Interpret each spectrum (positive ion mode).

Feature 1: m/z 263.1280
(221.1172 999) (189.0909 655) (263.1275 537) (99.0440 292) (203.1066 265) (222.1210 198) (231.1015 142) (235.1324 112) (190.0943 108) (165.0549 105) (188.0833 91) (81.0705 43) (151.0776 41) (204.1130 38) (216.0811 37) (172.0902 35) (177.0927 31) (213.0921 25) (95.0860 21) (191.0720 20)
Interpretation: Main product ions: 235.1324 C14H19O3+, 231.1015 C14H15O3+, 221.1172 C13H17O3+, 203.1066 C13H15O2+, 189.0909 C12H13O2+, 99.0440 C5H7O2+. Ion formula C15H19O4+; adduct and structure open. Retention time: 259 s.

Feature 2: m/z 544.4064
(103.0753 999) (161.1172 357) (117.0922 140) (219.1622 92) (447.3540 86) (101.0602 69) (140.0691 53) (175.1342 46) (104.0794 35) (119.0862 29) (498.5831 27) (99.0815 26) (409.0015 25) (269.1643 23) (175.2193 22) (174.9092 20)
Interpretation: Fragments: 161.1172 C8H17O3+, 103.0753 C5H11O2+, 101.0602 C5H9O2+. Likely formula C26H54O10 ([M+NH4]+, ion C26H58NO10+). Retention time: 234 s.
Candidates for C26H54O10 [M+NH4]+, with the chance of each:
  CC(O)COC(C)COC(C)COC(C)COC(C)COC(C)COC(C)COC(C)COCCO (in silico) 0.13
  CC(CO)OCC(C)OCC(C)OCC(C)OCC(C)OCC(C)OCC(C)OCC(C)OCCO (in silico) 0.08
  none of these 0.79

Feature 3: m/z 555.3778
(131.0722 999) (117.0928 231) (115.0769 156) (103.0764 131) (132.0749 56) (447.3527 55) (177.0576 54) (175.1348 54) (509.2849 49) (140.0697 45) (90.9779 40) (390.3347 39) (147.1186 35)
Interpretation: No annotation. Retention time: 253 s.

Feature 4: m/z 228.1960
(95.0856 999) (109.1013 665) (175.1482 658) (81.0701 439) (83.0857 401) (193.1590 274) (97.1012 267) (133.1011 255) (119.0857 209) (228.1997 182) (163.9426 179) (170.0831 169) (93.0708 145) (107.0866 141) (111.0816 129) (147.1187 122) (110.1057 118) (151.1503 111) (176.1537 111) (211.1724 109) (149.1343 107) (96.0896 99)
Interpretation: Fragment formulas: 175.1482 C13H19+, 109.1013 C8H13+, 95.0856 C7H11+, 81.0701 C6H9+. Ion formula C13H26NO2+; adduct and structure open. Likely class: Fatty Acyls. Retention time: 247 s.

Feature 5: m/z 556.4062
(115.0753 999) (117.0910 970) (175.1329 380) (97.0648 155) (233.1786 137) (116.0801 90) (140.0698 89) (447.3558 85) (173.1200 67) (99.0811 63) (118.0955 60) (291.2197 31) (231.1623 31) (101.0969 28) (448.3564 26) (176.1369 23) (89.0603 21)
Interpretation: Fragments: 175.1329 C9H19O3+, 117.0910 C6H13O2+, 115.0753 C6H11O2+, 99.0811 C6H11O+, 97.0648 C6H9O+. Likely formula C27H54O10 ([M+NH4]+, ion C27H58NO10+). Retention time: 258 s.

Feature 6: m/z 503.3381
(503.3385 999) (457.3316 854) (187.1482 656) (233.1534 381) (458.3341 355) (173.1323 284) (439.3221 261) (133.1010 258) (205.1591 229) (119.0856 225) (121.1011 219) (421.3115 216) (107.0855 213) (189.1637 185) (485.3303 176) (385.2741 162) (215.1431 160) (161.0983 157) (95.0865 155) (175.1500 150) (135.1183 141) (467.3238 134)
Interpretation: Main product ions: 457.3316 C29H45O4+, 439.3221 C29H43O3+, 233.1534 C15H21O2+, 187.1482 C14H19+, 173.1323 C13H17+, 133.1010 C10H13+. Likely formula C30H46O6 ([M+H]+, ion C30H47O6+). Likely class: Prenol lipids. Retention time: 255 s.

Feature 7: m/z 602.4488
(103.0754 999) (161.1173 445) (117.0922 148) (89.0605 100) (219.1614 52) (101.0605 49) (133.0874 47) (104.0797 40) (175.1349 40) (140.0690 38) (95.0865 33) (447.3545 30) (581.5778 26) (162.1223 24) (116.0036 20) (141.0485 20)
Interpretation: Fragments: 161.1173 C8H17O3+, 103.0754 C5H11O2+. Likely formula C29H60O11 ([M+NH4]+, ion C29H64NO11+). Likely class: Organooxygen compounds. Retention time: 251 s.
Candidates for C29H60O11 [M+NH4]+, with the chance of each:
  CC(O)COC(C)COC(C)COC(C)COC(C)COC(C)COC(C)COC(C)COC(C)COCCO (in silico) 0.12
  CCOCC(O)COC(C)COC(C)COC(C)COC(C)COC(C)COC(C)COC(C)COC(C)CO 0.05
  CC(CO)OCC(C)OCC(C)OCC(C)OCC(C)OCC(C)OCC(C)OCC(C)OCC(C)OCCO (in silico) 0.04
  none of these 0.79

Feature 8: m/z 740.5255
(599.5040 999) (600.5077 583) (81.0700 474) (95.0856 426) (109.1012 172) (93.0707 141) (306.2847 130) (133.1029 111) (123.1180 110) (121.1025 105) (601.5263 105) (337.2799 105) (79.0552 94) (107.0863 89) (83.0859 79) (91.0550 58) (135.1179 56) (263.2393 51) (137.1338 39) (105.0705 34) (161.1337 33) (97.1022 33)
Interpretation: Peaks explained: 599.5040 C39H67O4+, 95.0856 C7H11+, 81.0700 C6H9+. Level 3: PE 36:4 | C41H74NO8P | [M+H]+. Retention time: 239 s.

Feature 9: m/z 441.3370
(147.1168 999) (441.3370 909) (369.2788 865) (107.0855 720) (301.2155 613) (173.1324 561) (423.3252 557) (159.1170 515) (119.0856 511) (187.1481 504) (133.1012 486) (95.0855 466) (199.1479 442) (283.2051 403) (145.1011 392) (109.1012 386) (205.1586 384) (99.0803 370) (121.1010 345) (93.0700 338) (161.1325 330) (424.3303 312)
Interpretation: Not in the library, but it fragments like 9-acetyl-17-hydroxy-10,14-dimethyl-20-oxahexacyclo[11.9.0.0<2,10>.0<4,9>.0<14, 19>.0<19,21>]docosane (CC(=O)C12CCCCC1CC1C3CC4OC45CC(O)CCC5(C)C3CCC12C) offset by +54.0470 = +C4H6. Likely C29H44O3, observed as [M+H]+. The formula is firmer than the structure. Retention time: 276 s.

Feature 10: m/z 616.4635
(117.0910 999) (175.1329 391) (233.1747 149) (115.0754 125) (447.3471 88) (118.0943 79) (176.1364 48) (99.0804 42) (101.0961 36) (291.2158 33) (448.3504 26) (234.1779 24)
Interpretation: Main product ions: 233.1747 C12H25O4+, 175.1329 C9H19O3+, 117.0910 C6H13O2+, 115.0754 C6H11O2+, 99.0804 C6H11O+. PPG (10), CC(O)COC(C)COC(C)COC(C)COC(C)COC(C)COC(C)COC(C)COC(C)COC(C)CO or a close isomer (C30H62O11, [M+NH4]+). Likely class: Organooxygen compounds. Retention time: 267 s.
Candidates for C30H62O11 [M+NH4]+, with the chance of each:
  PPG (10), CC(O)COC(C)COC(C)COC(C)COC(C)COC(C)COC(C)COC(C)COC(C)COC(C)CO 0.48
  CC(O)COC(C)COC(C)COC(C)COC(C)COCC(C)OCC(C)OCC(C)OCC(C)OCC(C)O 0.10
  none of these 0.42

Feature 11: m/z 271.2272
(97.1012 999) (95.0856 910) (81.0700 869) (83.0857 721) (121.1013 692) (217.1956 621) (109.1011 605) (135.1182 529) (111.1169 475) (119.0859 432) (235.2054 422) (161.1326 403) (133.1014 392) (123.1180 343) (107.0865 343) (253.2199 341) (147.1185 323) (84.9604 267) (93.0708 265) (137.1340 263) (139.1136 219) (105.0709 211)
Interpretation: Assigned ions: 97.1012 C7H13+, 95.0856 C7H11+. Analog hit: 12-Hydroxy lauric acid | O=C(O)CCCCCCCCCCCO | [M+H]+ | delta +54.0470 | +C4H6. Likely C16H30O3, observed as [M+H]+. The scaffold is a hypothesis. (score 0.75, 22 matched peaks). Retention time: 235 s.

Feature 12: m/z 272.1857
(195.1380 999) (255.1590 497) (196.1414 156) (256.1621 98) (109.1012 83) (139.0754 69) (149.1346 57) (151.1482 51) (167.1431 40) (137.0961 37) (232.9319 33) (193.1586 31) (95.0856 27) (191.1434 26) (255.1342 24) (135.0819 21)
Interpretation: Likely formula C14H22O4 ([M+NH4]+, ion C14H26NO4+). Retention time: 250 s.
Candidates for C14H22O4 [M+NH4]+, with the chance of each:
  CCC1(C(C)C)OC(=O)C(=C(C)OC(C)=O)C1C 0.17
  CC(C)(C)CC(C)(C)C1=CC(=O)OC1CC(=O)O 0.06
  CCC1(CC)OC(=O)C(=C(C)OC(C)=O)C1(C)C 0.05
  none of these 0.72

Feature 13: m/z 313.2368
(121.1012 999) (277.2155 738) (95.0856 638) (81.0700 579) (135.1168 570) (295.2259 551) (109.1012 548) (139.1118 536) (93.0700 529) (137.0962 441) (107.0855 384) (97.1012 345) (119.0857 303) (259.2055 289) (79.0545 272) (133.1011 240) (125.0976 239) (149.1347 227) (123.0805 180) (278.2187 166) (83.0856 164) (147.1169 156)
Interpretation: Assigned ions: 277.2155 C18H29O2+, 121.1012 C9H13+, 95.0856 C7H11+, 81.0700 C6H9+. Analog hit: FA 18:2;O3 | [M+H-H2O]+ | delta +2.0157 | +H2. That gives C18H33O4+. Treat the relationship as a lead only. Retention time: 263 s.

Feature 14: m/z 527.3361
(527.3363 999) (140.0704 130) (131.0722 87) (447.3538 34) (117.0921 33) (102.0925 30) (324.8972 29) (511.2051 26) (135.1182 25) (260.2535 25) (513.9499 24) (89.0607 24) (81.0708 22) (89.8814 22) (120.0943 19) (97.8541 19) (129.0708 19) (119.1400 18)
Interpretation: No annotation. Retention time: 237 s.

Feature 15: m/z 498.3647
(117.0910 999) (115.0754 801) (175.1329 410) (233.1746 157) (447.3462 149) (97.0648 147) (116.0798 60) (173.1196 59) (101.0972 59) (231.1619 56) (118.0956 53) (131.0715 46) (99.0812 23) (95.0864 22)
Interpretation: Fragment formulas: 117.0910 C6H13O2+, 115.0754 C6H11O2+. Likely formula C24H48O9 ([M+NH4]+, ion C24H52NO9+). Retention time: 238 s.

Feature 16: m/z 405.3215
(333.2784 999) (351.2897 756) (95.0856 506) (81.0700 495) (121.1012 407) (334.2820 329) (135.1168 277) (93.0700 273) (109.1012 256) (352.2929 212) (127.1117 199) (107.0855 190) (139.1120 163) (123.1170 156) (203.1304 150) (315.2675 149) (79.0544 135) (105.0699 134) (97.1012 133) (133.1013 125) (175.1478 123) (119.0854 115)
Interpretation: Likely formula C22H44O6 ([M+H]+, ion C22H45O6+). Likely class: Fatty Acyls. Retention time: 257 s.
Candidates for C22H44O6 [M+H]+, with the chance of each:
  CCCCCCCC(O)C(O)CCC(O)C(O)CCCCCCCCC(=O)O (in silico) 0.07
  3,5,10,14,15-pentahydroxy-12,16-dimethylicosan-2-one, CCCCC(C)C(O)C(O)CC(C)CC(O)CCCCC(O)CC(O)C(C)=O 0.07
  9,10,12,13-tetrahydroxydocosanoic acid, CCCCCCCCCC(O)C(O)CC(O)C(O)CCCCCCCC(=O)O 0.07
  none of these 0.79

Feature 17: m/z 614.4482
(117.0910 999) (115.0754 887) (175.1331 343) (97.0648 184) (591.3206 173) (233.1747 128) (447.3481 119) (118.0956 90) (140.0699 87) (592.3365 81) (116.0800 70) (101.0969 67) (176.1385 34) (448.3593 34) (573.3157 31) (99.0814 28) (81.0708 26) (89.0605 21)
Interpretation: Fragment formulas: 233.1747 C12H25O4+, 175.1331 C9H19O3+, 117.0910 C6H13O2+, 115.0754 C6H11O2+, 101.0969 C6H13O+, 97.0648 C6H9O+. Likely formula C30H60O11 ([M+NH4]+, ion C30H64NO11+). Likely class: Organooxygen compounds. Retention time: 277 s.
Candidates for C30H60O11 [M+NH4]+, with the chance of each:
  CC(O)COC(C)COC(C)COC(C)COC(C)COC(C)COC(C)COC(C)COC(C)COCC1CO1 (in silico) 0.14
  CC(CO)OCC(C)OCC(C)OCC(C)OCC(C)OCC(C)OCC(C)OCC(C)OCC(C)OCC1CO1 (in silico) 0.03
  none of these 0.83

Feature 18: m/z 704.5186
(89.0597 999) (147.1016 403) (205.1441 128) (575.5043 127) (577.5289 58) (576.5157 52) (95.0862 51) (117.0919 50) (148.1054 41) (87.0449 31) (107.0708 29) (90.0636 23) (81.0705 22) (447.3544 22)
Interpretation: Assigned ions: 205.1441 C10H21O4+, 147.1016 C7H15O3+, 117.0919 C6H13O2+, 95.0862 C7H11+, 89.0597 C4H9O2+. Likely formula C34H70O13 ([M+NH4]+, ion C34H74NO13+). Likely class: Organooxygen compounds. Retention time: 268 s.

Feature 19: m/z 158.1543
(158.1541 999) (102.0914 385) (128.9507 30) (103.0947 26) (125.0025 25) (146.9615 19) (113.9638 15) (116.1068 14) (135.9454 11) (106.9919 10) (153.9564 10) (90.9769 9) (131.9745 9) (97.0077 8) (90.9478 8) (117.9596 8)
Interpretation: Likely formula C9H19NO ([M+H]+, ion C9H20NO+). Retention time: 239 s.

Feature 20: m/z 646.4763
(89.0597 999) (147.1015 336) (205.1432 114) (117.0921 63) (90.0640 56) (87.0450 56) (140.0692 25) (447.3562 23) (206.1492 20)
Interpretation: Assigned ions: 205.1432 C10H21O4+, 147.1015 C7H15O3+, 89.0597 C4H9O2+, 87.0450 C4H7O2+. Likely formula C31H64O12 ([M+NH4]+, ion C31H68NO12+). Retention time: 252 s.
Candidates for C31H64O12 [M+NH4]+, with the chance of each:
  CC(CO)OCC(C)OCC(C)OCC(C)OCC(C)OCC(C)OCC(C)OCC(C)OCC(C)OCCOCCO (in silico) 0.13
  COCC(O)COC(C)COC(C)COC(C)COC(C)COC(C)COC(C)COC(C)COC(C)COC(C)CO 0.06
  CC(O)COC(C)COC(C)COC(C)COC(C)COC(C)COC(C)COC(C)COC(C)COCCOCCO (in silico) 0.03
  none of these 0.78

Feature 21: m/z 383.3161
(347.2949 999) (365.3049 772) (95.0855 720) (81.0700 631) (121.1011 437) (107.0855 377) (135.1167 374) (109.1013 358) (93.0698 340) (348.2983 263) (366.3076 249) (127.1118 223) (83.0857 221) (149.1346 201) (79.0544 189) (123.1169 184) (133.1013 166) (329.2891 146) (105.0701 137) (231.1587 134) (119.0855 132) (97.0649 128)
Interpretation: Assigned ions: 365.3049 C23H41O3+, 347.2949 C23H39O2+, 95.0855 C7H11+, 81.0700 C6H9+. Likely formula C23H42O4 ([M+H]+, ion C23H43O4+). Retention time: 270 s.

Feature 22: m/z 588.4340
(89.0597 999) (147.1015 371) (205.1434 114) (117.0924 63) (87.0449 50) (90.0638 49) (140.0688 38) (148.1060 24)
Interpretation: Main product ions: 205.1434 C10H21O4+, 147.1015 C7H15O3+, 89.0597 C4H9O2+. Likely formula C28H58O11 ([M+NH4]+, ion C28H62NO11+). Likely class: Organooxygen compounds. Retention time: 235 s.
Candidates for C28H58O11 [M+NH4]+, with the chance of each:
  CC(CO)OCC(C)OCC(C)OCC(C)OCC(C)OCC(C)OCC(C)OCC(C)OCCOCCO (in silico) 0.19
  CC(O)COC(C)COC(C)COC(C)COC(C)COC(C)COC(C)COC(C)COCCOCCO (in silico) 0.03
  none of these 0.78

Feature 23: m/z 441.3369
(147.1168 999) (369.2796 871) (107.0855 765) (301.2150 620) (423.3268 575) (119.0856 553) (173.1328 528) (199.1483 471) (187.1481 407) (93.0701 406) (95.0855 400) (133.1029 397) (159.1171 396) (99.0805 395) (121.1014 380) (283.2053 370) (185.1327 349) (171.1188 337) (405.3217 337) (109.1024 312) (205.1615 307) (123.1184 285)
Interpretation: Main product ions: 423.3268 C29H43O2+, 369.2796 C25H37O2+, 147.1168 C11H15+, 107.0855 C8H11+. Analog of 9-acetyl-17-hydroxy-10,14-dimethyl-20-oxahexacyclo[11.9.0.0<2,10>.0<4,9>.0<14, 19>.0<19,21>]docosane (CC(=O)C12CCCCC1CC1C3CC4OC45CC(O)CCC5(C)C3CCC12C); mass difference +54.0470, +C4H6. Formula C29H44O3, [M+H]+. The link is tentative. Retention time: 241 s.

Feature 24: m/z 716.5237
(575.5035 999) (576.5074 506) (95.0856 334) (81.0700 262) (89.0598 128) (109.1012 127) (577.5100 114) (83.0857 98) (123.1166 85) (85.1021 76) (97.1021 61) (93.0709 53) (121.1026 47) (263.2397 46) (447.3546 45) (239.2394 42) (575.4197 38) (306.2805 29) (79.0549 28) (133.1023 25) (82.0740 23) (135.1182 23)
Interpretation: Peaks explained: 575.5035 C37H67O4+, 95.0856 C7H11+, 81.0700 C6H9+. Level 3: PE 34:2 | C39H74NO8P | [M+H]+. Retention time: 254 s.

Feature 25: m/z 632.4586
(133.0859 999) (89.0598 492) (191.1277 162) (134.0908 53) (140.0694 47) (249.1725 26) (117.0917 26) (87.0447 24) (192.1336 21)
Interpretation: Fragments: 191.1277 C9H19O4+, 133.0859 C6H13O3+, 89.0598 C4H9O2+. Likely formula C30H62O12 ([M+NH4]+, ion C30H66NO12+). Likely class: Organooxygen compounds. Retention time: 238 s.
Candidates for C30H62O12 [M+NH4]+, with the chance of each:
  CC(CO)OCC(C)OCC(C)OCC(C)OCC(C)OCC(C)OCC(C)OCC(C)OCCOCCOCCO (in silico) 0.10
  none of these 0.90

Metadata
Source: Zea mays with Bacillus subtilis
Instrument: Q-Exactive
Preparation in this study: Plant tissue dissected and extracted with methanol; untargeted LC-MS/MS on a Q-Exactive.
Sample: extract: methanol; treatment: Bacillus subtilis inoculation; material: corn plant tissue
Project: Corn-Bacillus Interaction V
Keywords: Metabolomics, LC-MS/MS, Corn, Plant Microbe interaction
